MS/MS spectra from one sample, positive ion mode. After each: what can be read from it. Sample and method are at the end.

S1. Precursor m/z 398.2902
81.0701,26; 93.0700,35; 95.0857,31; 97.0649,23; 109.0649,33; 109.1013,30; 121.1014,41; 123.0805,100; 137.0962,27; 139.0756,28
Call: Ion formula C22H40NO5+; adduct and structure open. (p = 0.97). Observed at 8.0 min.
Annotated peaks: m/z 81.0701 C6H9+ | m/z 93.0700 C7H9+ | m/z 95.0857 C7H11+ | m/z 97.0649 C6H9O+ | m/z 109.0649 C7H9O+ | m/z 109.1013 C8H13+ | m/z 139.0756 C8H11O2+

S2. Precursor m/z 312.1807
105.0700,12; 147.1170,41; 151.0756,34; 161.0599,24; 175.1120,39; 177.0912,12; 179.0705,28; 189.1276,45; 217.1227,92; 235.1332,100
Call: Ion formula C16H26NO5+; adduct and structure open. (p = 1.00). Observed at 8.0 min.
Annotated peaks: m/z 105.0700 C8H9+ | m/z 147.1170 C11H15+ | m/z 151.0756 C9H11O2+ | m/z 161.0599 C10H9O2+ | m/z 175.1120 C12H15O+ | m/z 177.0912 C11H13O2+ | m/z 179.0705 C10H11O3+ | m/z 189.1276 C13H17O+ | m/z 217.1227 C14H17O2+ (loss of C2H9NO3) | m/z 235.1332 C14H19O3+ (loss of C2H7NO2)

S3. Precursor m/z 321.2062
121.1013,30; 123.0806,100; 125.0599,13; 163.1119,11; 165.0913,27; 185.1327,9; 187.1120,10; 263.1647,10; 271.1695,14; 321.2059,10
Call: Ion formula C19H29O4+; adduct and structure open. (p = 1.00). Observed at 8.0 min.
Annotated peaks: m/z 125.0599 C7H9O2+ | m/z 163.1119 C11H15O+ | m/z 165.0913 C10H13O2+ | m/z 185.1327 C14H17+ | m/z 187.1120 C13H15O+ | m/z 263.1647 C16H23O3+ (loss of C3H6O) | m/z 271.1695 C18H23O2+ (loss of CH6O2) | m/z 321.2059 C19H29O4+ (precursor)

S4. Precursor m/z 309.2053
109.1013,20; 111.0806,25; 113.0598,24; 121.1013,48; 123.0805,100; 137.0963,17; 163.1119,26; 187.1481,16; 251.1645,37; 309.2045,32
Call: Ion formula C18H29O4+; adduct and structure open. (p = 0.98). Observed at 8.0 min.
Annotated peaks: m/z 109.1013 C8H13+ | m/z 111.0806 C7H11O+ | m/z 113.0598 C6H9O2+ | m/z 163.1119 C11H15O+ | m/z 187.1481 C14H19+ | m/z 251.1645 C15H23O3+ (loss of C3H6O) | m/z 309.2045 C18H29O4+ (precursor)

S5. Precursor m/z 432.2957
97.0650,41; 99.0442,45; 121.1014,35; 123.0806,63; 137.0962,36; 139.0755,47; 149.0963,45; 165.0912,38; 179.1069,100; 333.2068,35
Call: C22H42NO7+; most likely C22H38O7 as [M+NH4]+. No structure assigned. (p = 0.99). Observed at 8.0 min.
Annotated peaks: m/z 97.0650 C6H9O+ | m/z 99.0442 C5H7O2+ | m/z 139.0755 C8H11O2+ | m/z 149.0963 C10H13O+ | m/z 165.0912 C10H13O2+ | m/z 179.1069 C11H15O2+ | m/z 333.2068 C20H29O4+ (loss of C2H13NO3)

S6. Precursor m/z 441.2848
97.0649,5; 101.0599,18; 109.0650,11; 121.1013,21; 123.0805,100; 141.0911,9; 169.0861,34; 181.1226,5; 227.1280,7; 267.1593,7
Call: Ion formula C24H41O7+; adduct and structure open. (p = 0.97). Observed at 8.1 min.
Annotated peaks: m/z 97.0649 C6H9O+ | m/z 101.0599 C5H9O2+ | m/z 109.0650 C7H9O+ | m/z 141.0911 C8H13O2+ | m/z 169.0861 C9H13O3+ | m/z 181.1226 C11H17O2+ | m/z 227.1280 C12H19O4+ | m/z 267.1593 C15H23O4+

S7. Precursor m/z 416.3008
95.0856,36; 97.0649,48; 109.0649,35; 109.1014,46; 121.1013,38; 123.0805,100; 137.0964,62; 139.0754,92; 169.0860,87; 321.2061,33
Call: Ion formula C22H42NO6+; adduct and structure open. Another ion of the same compound would help confirm this. (p = 0.94). Observed at 8.1 min.
Annotated peaks: m/z 95.0856 C7H11+ | m/z 97.0649 C6H9O+ | m/z 109.0649 C7H9O+ | m/z 109.1014 C8H13+ | m/z 139.0754 C8H11O2+ | m/z 169.0860 C9H13O3+ | m/z 321.2061 C19H29O4+ (loss of C3H13NO2)

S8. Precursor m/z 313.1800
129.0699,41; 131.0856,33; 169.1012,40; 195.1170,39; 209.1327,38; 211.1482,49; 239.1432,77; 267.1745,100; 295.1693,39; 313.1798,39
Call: Ion formula C20H25O3+; adduct and structure open. (p = 1.00). Observed at 8.1 min.
Annotated peaks: m/z 129.0699 C10H9+ | m/z 131.0856 C10H11+ | m/z 169.1012 C13H13+ | m/z 195.1170 C15H15+ | m/z 209.1327 C16H17+ | m/z 211.1482 C16H19+ | m/z 239.1432 C17H19O+ (loss of C3H6O2) | m/z 267.1745 C19H23O+ (loss of CH2O2) | m/z 295.1693 C20H23O2+ (loss of H2O) | m/z 313.1798 C20H25O3+ (precursor)

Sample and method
Sample origin: Pseudo-nitzschia cuspidata
Mass spectrometer: Q Exactive
Sample: method: Q Exactive; treatment: jasmonic acid
Data set: 220420 PcuspJA EnvMetabOrbi
MassIVE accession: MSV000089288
